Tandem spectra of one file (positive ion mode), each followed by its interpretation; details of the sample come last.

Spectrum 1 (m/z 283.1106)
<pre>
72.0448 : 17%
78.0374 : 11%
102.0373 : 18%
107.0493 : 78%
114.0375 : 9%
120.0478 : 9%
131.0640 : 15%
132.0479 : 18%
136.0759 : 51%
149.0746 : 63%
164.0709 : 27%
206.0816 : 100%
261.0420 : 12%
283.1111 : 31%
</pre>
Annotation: C13H19N2O3S+; most likely C13H18N2O3S as [M+H]+. No structure assigned. tR 191 s.
Ranked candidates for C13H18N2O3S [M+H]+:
0.12 O=C(CCN=C(O)Cc1ccc(O)cc1)NCCS (in silico)
0.88 none of these
Annotated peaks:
72.0448 C3H6NO+
78.0374 C2H8NS+
102.0373 C4H8NS+
107.0493 C7H7O+
114.0375 C5H8NS+
120.0478 C4H10NOS+
131.0640 C5H11N2S+
132.0479 C5H10NOS+
136.0759 C8H10NO+
149.0746 C5H13N2OS+
164.0709 C9H10NO2+
206.0816 C11H12NO3+
283.1111 precursor

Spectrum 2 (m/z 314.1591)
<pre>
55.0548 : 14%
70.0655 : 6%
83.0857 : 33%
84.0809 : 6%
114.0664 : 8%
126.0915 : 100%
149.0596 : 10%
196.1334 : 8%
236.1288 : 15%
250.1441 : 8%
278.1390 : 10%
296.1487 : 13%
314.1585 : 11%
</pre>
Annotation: Ion formula C15H24NO6+; adduct and structure open. Class: Carboxylic acids and derivatives. tR 196 s.
Annotated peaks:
55.0548 C4H7+
70.0655 C4H8N+
83.0857 C6H11+
84.0809 C5H10N+
126.0915 C7H12NO+
149.0596 C9H9O2+
196.1334 C11H18NO2+
236.1288 C13H18NO3+
250.1441 C14H20NO3+
278.1390 C15H20NO4+
296.1487 C15H22NO5+
314.1585 precursor

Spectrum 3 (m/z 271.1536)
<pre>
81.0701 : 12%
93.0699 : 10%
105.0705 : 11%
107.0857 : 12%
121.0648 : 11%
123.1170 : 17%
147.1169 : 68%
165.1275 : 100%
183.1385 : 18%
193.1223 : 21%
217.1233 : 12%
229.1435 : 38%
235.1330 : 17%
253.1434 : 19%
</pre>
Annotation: Ion formula C14H23O5+; adduct and structure open. tR 222 s.
Annotated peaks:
81.0701 C6H9+
93.0699 C7H9+
105.0705 C8H9+
107.0857 C8H11+
121.0648 C8H9O+
123.1170 C9H15+
147.1169 C11H15+
165.1275 C11H17O+
183.1385 C11H19O2+
193.1223 C12H17O2+
217.1233 C14H17O2+
229.1435 C12H21O4+
235.1330 C14H19O3+
253.1434 C14H21O4+

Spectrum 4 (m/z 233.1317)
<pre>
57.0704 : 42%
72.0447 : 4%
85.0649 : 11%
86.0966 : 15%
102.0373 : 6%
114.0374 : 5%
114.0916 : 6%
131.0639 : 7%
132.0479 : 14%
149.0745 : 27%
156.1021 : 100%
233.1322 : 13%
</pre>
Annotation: C10H21N2O2S+; most likely C10H20N2O2S as [M+H]+. No structure assigned. Class: Carboxylic acids and derivatives. tR 224 s.
Ranked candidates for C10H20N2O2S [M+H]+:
0.15 CCC(C)C(=O)NCCC(=O)NCCS (in silico)
0.85 none of these
Annotated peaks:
57.0704 C4H9+
72.0447 C3H6NO+
85.0649 C5H9O+
86.0966 C5H12N+
102.0373 C4H8NS+
114.0374 C5H8NS+
114.0916 C6H12NO+
131.0639 C5H11N2S+
132.0479 C5H10NOS+
149.0745 C5H13N2OS+
156.1021 C8H14NO2+
233.1322 precursor

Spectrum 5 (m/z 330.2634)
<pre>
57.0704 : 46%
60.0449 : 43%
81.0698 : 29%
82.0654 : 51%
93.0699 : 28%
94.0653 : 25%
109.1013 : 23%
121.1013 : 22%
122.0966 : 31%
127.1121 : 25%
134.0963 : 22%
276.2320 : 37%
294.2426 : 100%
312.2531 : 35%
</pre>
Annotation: C18H36NO4+; most likely C18H35NO4 as [M+H]+. No structure assigned. tR 225 s.
Annotated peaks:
57.0704 C4H9+
60.0449 C2H6NO+
81.0698 C6H9+
82.0654 C5H8N+
93.0699 C7H9+
94.0653 C6H8N+
109.1013 C8H13+
121.1013 C9H13+
122.0966 C8H12N+
127.1121 C8H15O+
134.0963 C9H12N+
276.2320 C18H30NO+
294.2426 C18H32NO2+
312.2531 C18H34NO3+

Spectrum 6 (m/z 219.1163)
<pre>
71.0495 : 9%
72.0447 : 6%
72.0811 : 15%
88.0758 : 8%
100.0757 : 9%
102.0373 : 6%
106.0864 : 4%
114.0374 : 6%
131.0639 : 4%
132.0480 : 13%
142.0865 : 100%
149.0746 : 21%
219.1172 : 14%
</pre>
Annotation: C9H19N2O2S+; most likely C9H18N2O2S as [M+H]+. No structure assigned. Class: Carboxylic acids and derivatives. tR 200 s.
Ranked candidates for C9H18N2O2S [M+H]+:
0.16 CC(C)C(=O)NCCC(=O)NCCS (in silico)
0.08 N-[3-oxo-3-(2-sulfanylethylamino)propyl]butanamide, CCCC(=O)NCCC(=O)NCCS
0.76 none of these
Annotated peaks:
71.0495 C4H7O+
72.0447 C3H6NO+
72.0811 C4H10N+
88.0758 C4H10NO+
100.0757 C5H10NO+
102.0373 C4H8NS+
106.0864 C4H12NO2+
114.0374 C5H8NS+
131.0639 C5H11N2S+
132.0480 C5H10NOS+
142.0865 C7H12NO2+
149.0746 C5H13N2OS+
219.1172 precursor

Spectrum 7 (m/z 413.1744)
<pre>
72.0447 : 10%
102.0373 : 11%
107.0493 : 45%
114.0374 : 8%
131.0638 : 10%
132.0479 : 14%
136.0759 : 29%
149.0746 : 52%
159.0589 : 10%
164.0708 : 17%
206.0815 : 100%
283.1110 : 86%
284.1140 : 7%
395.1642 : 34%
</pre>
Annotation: C19H29N2O6S+; most likely C19H28N2O6S as [M+H]+. No structure assigned. Class: Carboxylic acids and derivatives. tR 193 s.
Ranked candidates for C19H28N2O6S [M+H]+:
0.18 CC(C)(CO)C(O)C(=O)NCCC(=O)NCCSC(=O)Cc1ccc(O)cc1 (in silico)
0.82 none of these
Annotated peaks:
72.0447 C3H6NO+
102.0373 C4H8NS+
107.0493 C7H7O+
114.0374 C5H8NS+
131.0638 C5H11N2S+
132.0479 C5H10NOS+
136.0759 C8H10NO+
149.0746 C5H13N2OS+
159.0589 C6H11N2OS+
164.0708 C9H10NO2+
206.0815 C11H12NO3+
283.1110 C13H19N2O3S+
395.1642 C19H27N2O5S+

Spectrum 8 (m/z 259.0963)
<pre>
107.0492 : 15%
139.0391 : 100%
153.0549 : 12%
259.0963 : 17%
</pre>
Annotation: C15H15O4+; most likely C15H14O4 as [M+H]+. No structure assigned. tR 208 s.
Ranked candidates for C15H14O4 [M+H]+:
0.13 Apigeniflavan, Oc1ccc(C2CCc3c(O)cc(O)cc3O2)cc1
0.11 5'-Hydroxyequol, Oc1ccc(C2COc3cc(O)cc(O)c3C2)cc1
0.76 none of these
Annotated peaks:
107.0492 C7H7O+
139.0391 C7H7O3+
153.0549 C8H9O3+
259.0963 precursor

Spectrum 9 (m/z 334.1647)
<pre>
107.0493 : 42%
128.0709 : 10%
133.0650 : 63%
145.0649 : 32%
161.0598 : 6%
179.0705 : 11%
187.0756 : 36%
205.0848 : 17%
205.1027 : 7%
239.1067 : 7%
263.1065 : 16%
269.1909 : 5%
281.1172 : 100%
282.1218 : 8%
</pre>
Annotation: C18H24NO5+; most likely C18H20O5 as [M+NH4]+. No structure assigned. tR 192 s.
Annotated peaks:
107.0493 C7H7O+
133.0650 C9H9O+
145.0649 C10H9O+
161.0598 C10H9O2+
179.0705 C10H11O3+
187.0756 C12H11O2+
239.1067 C16H15O2+
263.1065 C18H15O2+
281.1172 C18H17O3+

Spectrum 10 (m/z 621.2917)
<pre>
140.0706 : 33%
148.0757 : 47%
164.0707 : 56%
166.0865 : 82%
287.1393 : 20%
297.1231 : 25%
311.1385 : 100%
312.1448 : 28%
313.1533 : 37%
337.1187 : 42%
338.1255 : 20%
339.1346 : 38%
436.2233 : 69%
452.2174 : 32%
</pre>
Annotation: C33H41N4O8+; most likely C33H40N4O8 as [M+H]+. No structure assigned. Class: Tetrapyrroles and derivatives. tR 221 s.
Annotated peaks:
140.0706 C7H10NO2+
148.0757 C9H10NO+
164.0707 C9H10NO2+
166.0865 C9H12NO2+
287.1393 C16H19N2O3+
297.1231 C17H17N2O3+
311.1385 C18H19N2O3+
313.1533 C18H21N2O3+
337.1187 C19H17N2O4+
338.1255 C19H18N2O4+•
339.1346 C19H19N2O4+
436.2233 C25H30N3O4+
452.2174 C25H30N3O5+

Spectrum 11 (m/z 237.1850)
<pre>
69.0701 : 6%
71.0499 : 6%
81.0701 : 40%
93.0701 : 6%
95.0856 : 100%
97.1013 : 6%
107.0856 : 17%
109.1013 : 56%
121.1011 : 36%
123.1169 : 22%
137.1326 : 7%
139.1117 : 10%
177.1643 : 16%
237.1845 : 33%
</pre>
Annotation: Ion formula C15H25O2+; adduct and structure open. tR 207 s.
Annotated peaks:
69.0701 C5H9+
71.0499 C4H7O+
81.0701 C6H9+
93.0701 C7H9+
95.0856 C7H11+
97.1013 C7H13+
107.0856 C8H11+
109.1013 C8H13+
121.1011 C9H13+
123.1169 C9H15+
137.1326 C10H17+
139.1117 C9H15O+
177.1643 C13H21+
237.1845 precursor

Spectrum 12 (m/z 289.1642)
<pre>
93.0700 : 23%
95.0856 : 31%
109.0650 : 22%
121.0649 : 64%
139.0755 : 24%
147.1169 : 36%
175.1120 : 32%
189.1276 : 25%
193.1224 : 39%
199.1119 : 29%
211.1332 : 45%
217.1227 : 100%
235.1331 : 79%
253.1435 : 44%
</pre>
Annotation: C14H25O6+; most likely C14H24O6 as [M+H]+. No structure assigned. tR 193 s.
Ranked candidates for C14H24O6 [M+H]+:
0.30 3,10-dihydroxy-4,9-dimethyldodec-6-enedioic acid, CC(CC=CCC(C)C(O)CC(=O)O)C(O)CC(=O)O
0.70 none of these
Annotated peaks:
93.0700 C7H9+
95.0856 C7H11+
109.0650 C7H9O+
121.0649 C8H9O+
139.0755 C8H11O2+
147.1169 C11H15+
175.1120 C12H15O+
189.1276 C13H17O+
193.1224 C12H17O2+
199.1119 C14H15O+
211.1332 C12H19O3+
217.1227 C14H17O2+
235.1331 C14H19O3+
253.1435 C14H21O4+

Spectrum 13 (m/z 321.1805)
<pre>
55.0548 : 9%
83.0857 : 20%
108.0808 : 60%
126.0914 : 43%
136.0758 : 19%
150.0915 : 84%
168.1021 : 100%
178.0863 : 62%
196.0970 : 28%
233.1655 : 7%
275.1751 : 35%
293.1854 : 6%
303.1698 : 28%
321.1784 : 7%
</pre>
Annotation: C17H25N2O4+; most likely C17H24N2O4 as [M+H]+. No structure assigned. tR 219 s.
Annotated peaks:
55.0548 C4H7+
83.0857 C6H11+
108.0808 C7H10N+
126.0914 C7H12NO+
136.0758 C8H10NO+
150.0915 C9H12NO+
168.1021 C9H14NO2+
178.0863 C10H12NO2+
196.0970 C10H14NO3+
233.1655 C14H21N2O+
275.1751 C16H23N2O2+
293.1854 C16H25N2O3+
303.1698 C17H23N2O3+
321.1784 precursor

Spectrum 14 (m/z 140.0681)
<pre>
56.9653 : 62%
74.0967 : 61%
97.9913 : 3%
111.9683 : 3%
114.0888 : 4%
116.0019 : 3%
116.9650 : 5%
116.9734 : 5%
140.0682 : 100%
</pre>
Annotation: Unknown. tR 221 s.

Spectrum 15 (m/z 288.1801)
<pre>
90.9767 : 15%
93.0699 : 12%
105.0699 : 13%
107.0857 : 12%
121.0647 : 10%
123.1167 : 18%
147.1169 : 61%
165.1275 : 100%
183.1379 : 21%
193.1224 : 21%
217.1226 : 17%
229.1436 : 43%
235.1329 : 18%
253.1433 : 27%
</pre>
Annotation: C14H26NO5+; most likely C14H22O5 as [M+NH4]+. No structure assigned. tR 222 s.
Annotated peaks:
93.0699 C7H9+
105.0699 C8H9+
107.0857 C8H11+
121.0647 C8H9O+
123.1167 C9H15+
147.1169 C11H15+
165.1275 C11H17O+
183.1379 C11H19O2+
193.1224 C12H17O2+
217.1226 C14H17O2+
229.1436 C12H21O4+
235.1329 C14H19O3+
253.1433 C14H21O4+

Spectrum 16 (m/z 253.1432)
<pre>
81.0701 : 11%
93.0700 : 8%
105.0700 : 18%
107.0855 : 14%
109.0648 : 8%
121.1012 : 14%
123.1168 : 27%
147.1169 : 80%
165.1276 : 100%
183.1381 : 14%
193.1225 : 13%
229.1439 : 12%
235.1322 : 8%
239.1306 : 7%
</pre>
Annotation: Ion formula C14H21O4+; adduct and structure open. tR 222 s.
Annotated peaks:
81.0701 C6H9+
93.0700 C7H9+
105.0700 C8H9+
107.0855 C8H11+
109.0648 C7H9O+
121.1012 C9H13+
123.1168 C9H15+
147.1169 C11H15+
165.1276 C11H17O+
183.1381 C11H19O2+
193.1225 C12H17O2+
235.1322 C14H19O3+

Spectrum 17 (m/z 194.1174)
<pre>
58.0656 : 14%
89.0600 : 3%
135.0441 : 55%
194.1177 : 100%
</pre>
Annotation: Ion formula C11H16NO2+; adduct and structure open. May be an in-source fragment. tR 215 s.
Annotated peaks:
58.0656 C3H8N+
135.0441 C8H7O2+
194.1177 precursor

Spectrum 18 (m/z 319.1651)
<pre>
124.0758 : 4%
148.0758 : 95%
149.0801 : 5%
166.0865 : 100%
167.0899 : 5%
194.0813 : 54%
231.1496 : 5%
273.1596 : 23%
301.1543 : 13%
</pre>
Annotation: C17H23N2O4+; most likely C17H22N2O4 as [M+H]+. No structure assigned. tR 208 s.
Annotated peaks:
124.0758 C7H10NO+
148.0758 C9H10NO+
166.0865 C9H12NO2+
194.0813 C10H12NO3+
231.1496 C14H19N2O+
273.1596 C16H21N2O2+
301.1543 C17H21N2O3+

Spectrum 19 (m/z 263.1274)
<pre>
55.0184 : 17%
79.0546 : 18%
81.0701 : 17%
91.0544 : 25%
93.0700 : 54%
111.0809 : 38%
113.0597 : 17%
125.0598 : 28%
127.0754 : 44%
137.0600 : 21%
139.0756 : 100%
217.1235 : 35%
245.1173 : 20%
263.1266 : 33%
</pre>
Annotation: Ion formula C15H19O4+; adduct and structure open. tR 204 s.
Annotated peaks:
55.0184 C3H3O+
79.0546 C6H7+
81.0701 C6H9+
91.0544 C7H7+
93.0700 C7H9+
111.0809 C7H11O+
113.0597 C6H9O2+
125.0598 C7H9O2+
127.0754 C7H11O2+
137.0600 C8H9O2+
139.0756 C8H11O2+
217.1235 C14H17O2+
245.1173 C15H17O3+
263.1266 precursor

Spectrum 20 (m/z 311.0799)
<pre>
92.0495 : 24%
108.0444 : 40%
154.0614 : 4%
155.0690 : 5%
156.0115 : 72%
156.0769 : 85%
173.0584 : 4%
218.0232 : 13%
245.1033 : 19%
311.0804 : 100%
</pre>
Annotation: [M+H]+, C12H14N4O4S, COc1cc(NS(=O)(=O)c2ccc(N)cc2)nc(OC)n1, Sulfadimethoxine [level 2] Could also be Sulfadoxine (COc1ncnc(NS(=O)(=O)c2ccc(N)cc2)c1OC). (Benzene and substituted derivatives). tR 214 s.
Annotated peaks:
92.0495 C6H6N+
108.0444 C6H6NO+
154.0614 C6H8N3O2+
156.0115 C6H6NO2S+
156.0769 C6H10N3O2+
218.0232 C6H8N3O4S+
245.1033 C12H13N4O2+
311.0804 precursor

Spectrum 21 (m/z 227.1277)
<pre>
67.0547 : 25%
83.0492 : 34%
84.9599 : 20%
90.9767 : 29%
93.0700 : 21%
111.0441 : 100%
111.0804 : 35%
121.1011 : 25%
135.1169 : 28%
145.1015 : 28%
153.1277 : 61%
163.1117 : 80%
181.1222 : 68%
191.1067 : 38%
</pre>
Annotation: Ion formula C12H19O4+; adduct and structure open. May be an in-source fragment. tR 209 s.
Annotated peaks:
67.0547 C5H7+
83.0492 C5H7O+
93.0700 C7H9+
111.0441 C6H7O2+
111.0804 C7H11O+
121.1011 C9H13+
135.1169 C10H15+
145.1015 C11H13+
153.1277 C10H17O+
163.1117 C11H15O+
181.1222 C11H17O2+
191.1067 C12H15O2+

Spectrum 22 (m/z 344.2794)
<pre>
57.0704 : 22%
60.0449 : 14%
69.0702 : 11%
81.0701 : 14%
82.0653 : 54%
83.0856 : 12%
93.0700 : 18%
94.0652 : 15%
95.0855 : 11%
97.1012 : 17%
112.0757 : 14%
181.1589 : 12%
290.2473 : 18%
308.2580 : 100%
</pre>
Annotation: Ion formula C19H38NO4+; adduct and structure open. tR 231 s.
Annotated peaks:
57.0704 C4H9+
60.0449 C2H6NO+
69.0702 C5H9+
81.0701 C6H9+
82.0653 C5H8N+
83.0856 C6H11+
93.0700 C7H9+
94.0652 C6H8N+
95.0855 C7H11+
97.1012 C7H13+
112.0757 C6H10NO+
181.1589 C12H21O+
290.2473 C19H32NO+
308.2580 C19H34NO2+

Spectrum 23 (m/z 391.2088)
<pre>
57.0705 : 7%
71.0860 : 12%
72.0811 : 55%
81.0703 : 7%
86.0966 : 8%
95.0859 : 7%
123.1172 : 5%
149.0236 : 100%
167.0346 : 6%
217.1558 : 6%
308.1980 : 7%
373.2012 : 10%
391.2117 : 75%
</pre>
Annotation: Ion formula C20H32NaO6+; adduct and structure open. tR 190 s.
Annotated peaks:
57.0705 C4H9+
71.0860 C5H11+
81.0703 C6H9+
95.0859 C7H11+
123.1172 C9H15+
149.0236 C8H5O3+
167.0346 C8H7O4+
217.1558 C13H22NaO+
391.2117 precursor

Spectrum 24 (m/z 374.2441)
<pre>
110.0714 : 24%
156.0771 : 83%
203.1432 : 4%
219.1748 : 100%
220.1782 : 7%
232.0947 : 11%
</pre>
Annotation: C21H32N3O3+; most likely C21H31N3O3 as [M+H]+. No structure assigned. Class: Carboxylic acids and derivatives. tR 205 s.
Ranked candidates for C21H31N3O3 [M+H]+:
0.20 CC(C)(C)c1cc(CNC(Cc2cnc[nH]2)C(=O)O)cc(C(C)(C)C)c1O (in silico)
0.80 none of these
Annotated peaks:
110.0714 C5H8N3+
156.0771 C6H10N3O2+
203.1432 C14H19O+
219.1748 C15H23O+

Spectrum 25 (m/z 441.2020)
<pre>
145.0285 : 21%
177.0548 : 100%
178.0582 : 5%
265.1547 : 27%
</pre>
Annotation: Level 2: Diferuloyl putrescine | C24H28N2O6 | [M+H]+ | c1(OC)cc(C=CC(=O)NCCCCNC(=O)C=Cc2ccc(O)c(OC)c2)ccc1O No standard was run, so an isomer is possible. Class: Benzenoids > Phenols. tR 224 s.
Annotated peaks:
145.0285 C9H5O2+
177.0548 C10H9O3+ feruloyl acylium
265.1547 C14H21N2O3+ (*NCCCCNC(=O)C=Cc1ccc(O)c(OC)c1)

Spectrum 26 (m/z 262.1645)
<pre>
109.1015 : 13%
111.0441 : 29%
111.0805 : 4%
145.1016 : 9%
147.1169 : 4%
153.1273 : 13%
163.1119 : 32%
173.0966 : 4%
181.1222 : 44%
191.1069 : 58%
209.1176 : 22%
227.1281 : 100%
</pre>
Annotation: C12H24NO5+; most likely C12H20O5 as [M+NH4]+. No structure assigned. tR 210 s.
Ranked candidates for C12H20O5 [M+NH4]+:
0.30 4-Oxododecanedioic acid, O=C(O)CCCCCCCC(=O)CCC(=O)O
0.04 6-Oxododecanedioic acid, O=C(O)CCCCCC(=O)CCCCC(=O)O
0.66 none of these
Annotated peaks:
109.1015 C8H13+
111.0441 C6H7O2+
111.0805 C7H11O+
145.1016 C11H13+
147.1169 C11H15+
153.1273 C10H17O+
163.1119 C11H15O+
173.0966 C12H13O+
181.1222 C11H17O2+
191.1069 C12H15O2+
209.1176 C12H17O3+
227.1281 C12H19O4+

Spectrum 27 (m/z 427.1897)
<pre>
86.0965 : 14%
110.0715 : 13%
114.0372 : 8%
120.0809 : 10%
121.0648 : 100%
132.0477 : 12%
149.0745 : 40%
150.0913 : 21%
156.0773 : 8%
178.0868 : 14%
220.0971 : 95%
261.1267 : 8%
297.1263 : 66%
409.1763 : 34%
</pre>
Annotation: C20H31N2O6S+; most likely C20H30N2O6S as [M+H]+. No structure assigned. Class: Fatty Acyls. tR 212 s.
Annotated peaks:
86.0965 C5H12N+
114.0372 C5H8NS+
120.0809 C8H10N+
121.0648 C8H9O+
132.0477 C5H10NOS+
149.0745 C5H13N2OS+
150.0913 C9H12NO+
178.0868 C10H12NO2+
220.0971 C12H14NO3+
297.1263 C14H21N2O3S+

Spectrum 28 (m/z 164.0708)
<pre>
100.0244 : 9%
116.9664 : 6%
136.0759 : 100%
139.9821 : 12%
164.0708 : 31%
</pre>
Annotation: Ion formula C9H10NO2+; adduct and structure open. This ion alone may not settle the call. tR 198 s.
Annotated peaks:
136.0759 C8H10NO+
164.0708 precursor

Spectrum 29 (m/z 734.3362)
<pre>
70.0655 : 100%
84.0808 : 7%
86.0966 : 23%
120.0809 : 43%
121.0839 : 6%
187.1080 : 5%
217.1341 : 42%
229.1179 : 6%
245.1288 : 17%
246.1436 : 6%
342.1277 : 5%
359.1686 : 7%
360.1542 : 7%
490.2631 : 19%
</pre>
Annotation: C33H48N7O12+; most likely C33H47N7O12 as [M+H]+. No structure assigned. Class: Polypeptides. tR 198 s.
Annotated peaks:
70.0655 C4H8N+
84.0808 C5H10N+
86.0966 C5H12N+
120.0809 C8H10N+
187.1080 C8H15N2O3+
217.1341 C13H17N2O+
229.1179 C10H17N2O4+
245.1288 C14H17N2O2+
342.1277 C26H16N+

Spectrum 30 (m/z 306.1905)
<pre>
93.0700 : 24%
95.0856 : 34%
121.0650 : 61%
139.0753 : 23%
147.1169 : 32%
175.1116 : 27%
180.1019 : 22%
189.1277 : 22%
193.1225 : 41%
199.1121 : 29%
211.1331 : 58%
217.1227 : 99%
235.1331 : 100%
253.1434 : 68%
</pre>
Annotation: C14H28NO6+; most likely C14H24O6 as [M+NH4]+. No structure assigned. tR 193 s.
Ranked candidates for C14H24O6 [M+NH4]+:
0.29 3,10-dihydroxy-4,9-dimethyldodec-6-enedioic acid, CC(CC=CCC(C)C(O)CC(=O)O)C(O)CC(=O)O
0.71 none of these
Annotated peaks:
93.0700 C7H9+
95.0856 C7H11+
121.0650 C8H9O+
139.0753 C8H11O2+
147.1169 C11H15+
175.1116 C12H15O+
189.1277 C13H17O+
193.1225 C12H17O2+
211.1331 C12H19O3+
217.1227 C14H17O2+
235.1331 C14H19O3+
253.1434 C14H21O4+
